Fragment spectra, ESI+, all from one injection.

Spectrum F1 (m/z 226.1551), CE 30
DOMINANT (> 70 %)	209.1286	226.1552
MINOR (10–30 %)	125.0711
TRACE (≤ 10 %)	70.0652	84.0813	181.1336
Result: C11H20N3O2+; most likely C11H19N3O2 as [M+H]+. No structure assigned. Likely class: Carboxylic acids and derivatives. Elutes at 5.6 min.
Candidates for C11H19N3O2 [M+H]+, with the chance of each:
  NCCCCC1NC(=O)C2CCCN2C1=O (30%)
  other (70%)
Peak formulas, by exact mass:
  70.0652 = C4H8N+ loss of C7H12N2O2
  84.0813 = C5H10N+ loss of C6H10N2O2
  125.0711 = C6H9N2O+ loss of C5H11NO
  181.1336 = C10H17N2O+ loss of CH3NO
  209.1286 = C11H17N2O2+ loss of NH3
  226.1552 = C11H20N3O2+ precursor

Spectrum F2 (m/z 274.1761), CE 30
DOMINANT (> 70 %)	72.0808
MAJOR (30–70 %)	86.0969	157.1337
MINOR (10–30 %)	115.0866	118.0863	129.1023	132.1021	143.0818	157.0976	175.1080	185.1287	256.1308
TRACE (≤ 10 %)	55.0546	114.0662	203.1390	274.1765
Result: C12H24N3O4+; most likely C12H23N3O4 as [M+H]+. No structure assigned. Elutes at 5.6 min.
Peak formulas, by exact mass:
  55.0546 = C4H7+
  72.0808 = C4H10N+
  86.0969 = C5H12N+ loss of C7H12N2O4
  114.0662 = C4H8N3O+ loss of C8H16O3
  115.0866 = C5H11N2O+ loss of C7H13NO3
  118.0863 = C5H12NO2+ loss of C7H12N2O2
  129.1023 = C6H13N2O+ loss of C6H11NO3
  132.1021 = C6H14NO2+ loss of C6H10N2O2
  143.0818 = C6H11N2O2+ loss of C6H13NO2
  157.0976 = C7H13N2O2+ loss of C5H11NO2
  157.1337 = C8H17N2O+ loss of C4H7NO3
  175.1080 = C7H15N2O3+ loss of C5H9NO
  185.1287 = C9H17N2O2+ loss of C3H7NO2
  203.1390 = C9H19N2O3+ loss of C3H5NO
  274.1765 = C12H24N3O4+ precursor

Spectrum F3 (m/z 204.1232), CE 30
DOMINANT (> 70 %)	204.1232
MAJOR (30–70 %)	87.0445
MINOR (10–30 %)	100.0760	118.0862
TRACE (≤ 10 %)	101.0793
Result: The ion is C9H18NO4+. Elutes at 5.6 min.
Peak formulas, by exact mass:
  87.0445 = C4H7O2+ loss of C5H11NO2
  100.0760 = C5H10NO+ loss of C4H8O3
  118.0862 = C5H12NO2+ loss of C4H6O2
  204.1232 = C9H18NO4+ precursor

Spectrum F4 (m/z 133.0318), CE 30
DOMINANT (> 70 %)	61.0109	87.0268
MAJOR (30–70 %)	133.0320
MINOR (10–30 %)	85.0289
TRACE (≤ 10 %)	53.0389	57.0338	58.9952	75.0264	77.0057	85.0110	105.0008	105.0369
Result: The ion is C5H9O2S+. Likely class: Lactones. Elutes at 5.6 min.
Peak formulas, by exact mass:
  53.0389 = C4H5+ loss of CH4O2S
  57.0338 = C3H5O+ loss of C2H4OS
  58.9952 = C2H3S+ loss of C3H6O2
  61.0109 = C2H5S+ loss of C3H4O2
  75.0264 = C3H7S+ loss of C2H2O2
  77.0057 = C2H5OS+ loss of C3H4O
  85.0110 = C4H5S+ loss of CH4O2
  85.0289 = C4H5O2+ loss of CH4S
  87.0268 = C4H7S+ loss of CH2O2
  105.0008 = C3H5O2S+ loss of C2H4
  105.0369 = C4H9OS+ loss of CO
  133.0320 = C5H9O2S+ precursor

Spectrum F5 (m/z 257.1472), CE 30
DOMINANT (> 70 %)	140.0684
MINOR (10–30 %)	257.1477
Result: The ion is C10H22N2NaO4+. Likely class: Carboxylic acids and derivatives. Elutes at 5.6 min.
Peak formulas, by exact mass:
  140.0684 = C5H11NNaO2+ loss of C5H11NO2
  257.1477 = C10H22N2NaO4+ precursor

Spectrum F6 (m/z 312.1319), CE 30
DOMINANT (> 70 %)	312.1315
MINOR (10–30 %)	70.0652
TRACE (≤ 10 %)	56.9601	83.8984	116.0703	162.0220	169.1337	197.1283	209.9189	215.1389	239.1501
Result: C12H23KN3O4+; most likely C12H23N3O4 as [M+K]+. No structure assigned. This ion alone may not settle the call. Elutes at 5.6 min.
Peak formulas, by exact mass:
  70.0652 = C4H8N+
  116.0703 = C5H10NO2+ loss of C7H13KN2O2
  169.1337 = C9H17N2O+ loss of C3H6KNO3
  197.1283 = C10H17N2O2+ loss of C2H6KNO2
  215.1389 = C10H19N2O3+ loss of C2H4KNO
  312.1315 = C12H23KN3O4+ precursor

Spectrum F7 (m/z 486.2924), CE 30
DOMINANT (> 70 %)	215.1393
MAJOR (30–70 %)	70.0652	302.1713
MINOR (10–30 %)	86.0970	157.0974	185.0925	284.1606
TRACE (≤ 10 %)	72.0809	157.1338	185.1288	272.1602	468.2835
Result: C22H40N5O7+; most likely C22H39N5O7 as [M+H]+. No structure assigned. Likely class: Polypeptides. Elutes at 5.6 min.
Candidates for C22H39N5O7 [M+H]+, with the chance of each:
  CC(C)CC(NC(=O)C(C)N)C(=O)NC(CO)C(=O)N1CCCC1C(=O)NC(C(=O)O)C(C)C (in silico) (6%)
  CC(C)CC(N)C(=O)NC(C)C(=O)NC(CO)C(=O)N1CCCC1C(=O)NC(C(=O)O)C(C)C (in silico) (6%)
  other (88%)
Peak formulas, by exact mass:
  70.0652 = C4H8N+
  72.0809 = C4H10N+
  86.0970 = C5H12N+
  157.0974 = C7H13N2O2+
  157.1338 = C8H17N2O+
  185.0925 = C8H13N2O3+
  185.1288 = C9H17N2O2+
  215.1393 = C10H19N2O3+
  272.1602 = C12H22N3O4+
  284.1606 = C13H22N3O4+
  302.1713 = C13H24N3O5+ loss of C9H16N2O2
  468.2835 = C22H38N5O6+ loss of H2O

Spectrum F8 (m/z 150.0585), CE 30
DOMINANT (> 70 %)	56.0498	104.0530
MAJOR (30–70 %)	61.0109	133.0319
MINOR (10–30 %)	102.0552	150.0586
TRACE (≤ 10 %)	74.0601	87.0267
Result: Level 2: Methionine | C5H11NO2S | [M+H]+ | CSCCC(N)C(=O)O Isomers are not excluded. Elutes at 5.6 min.
Peak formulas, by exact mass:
  56.0498 = C3H6N+ loss of C2H6O2S
  61.0109 = C2H5S+ loss of C3H7NO2
  74.0601 = C3H8NO+ loss of C2H4OS
  87.0267 = C4H7S+ loss of CH5NO2
  102.0552 = C4H8NO2+ loss of CH4S
  104.0530 = C4H10NS+ loss of CH2O2
  133.0319 = C5H9O2S+ loss of NH3
  150.0586 = C5H12NO2S+ precursor

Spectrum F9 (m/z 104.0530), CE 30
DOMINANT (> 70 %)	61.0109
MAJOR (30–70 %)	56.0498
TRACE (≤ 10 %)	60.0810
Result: The ion is C4H10NS+. Possibly formed in the source. Elutes at 5.6 min.
Peak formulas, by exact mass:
  56.0498 = C3H6N+ loss of CH4S
  60.0810 = C3H10N+ loss of CS
  61.0109 = C2H5S+ loss of C2H5N

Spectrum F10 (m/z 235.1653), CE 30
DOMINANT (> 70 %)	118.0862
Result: The ion is C10H23N2O4+. This ion alone may not settle the call. Elutes at 5.6 min.
Peak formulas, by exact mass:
  118.0862 = C5H12NO2+ loss of C5H11NO2

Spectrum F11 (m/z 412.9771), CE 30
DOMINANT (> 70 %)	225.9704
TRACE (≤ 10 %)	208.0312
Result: No confident match or formula. Elutes at 5.6 min.

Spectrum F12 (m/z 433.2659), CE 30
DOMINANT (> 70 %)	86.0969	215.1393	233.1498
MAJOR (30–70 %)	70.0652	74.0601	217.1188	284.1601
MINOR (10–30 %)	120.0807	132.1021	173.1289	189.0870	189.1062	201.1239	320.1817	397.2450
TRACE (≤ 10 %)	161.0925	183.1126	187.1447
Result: C19H37N4O7+; most likely C19H36N4O7 as [M+H]+. No structure assigned. Elutes at 5.6 min.
Peak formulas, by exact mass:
  70.0652 = C4H8N+
  74.0601 = C3H8NO+
  86.0969 = C5H12N+
  120.0807 = C8H10N+
  132.1021 = C6H14NO2+
  161.0925 = C6H13N2O3+
  173.1289 = C8H17N2O2+
  183.1126 = C9H15N2O2+
  187.1447 = C9H19N2O2+
  189.0870 = C7H13N2O4+
  201.1239 = C9H17N2O3+
  215.1393 = C10H19N2O3+
  217.1188 = C9H17N2O4+
  233.1498 = C10H21N2O4+
  284.1601 = C13H22N3O4+ loss of C6H15NO3
  320.1817 = C13H26N3O6+ loss of C6H11NO
  397.2450 = C19H33N4O5+ loss of 2 H2O

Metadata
Mass spectrometer: Thermo Q Exactive HF hybrid Orbitrap
Run type: pooled QC
Sample metadata: chromatography: HILIC; XBridge BEH Amide (100 x 2.1mm,2.5um); material: Feces
Project: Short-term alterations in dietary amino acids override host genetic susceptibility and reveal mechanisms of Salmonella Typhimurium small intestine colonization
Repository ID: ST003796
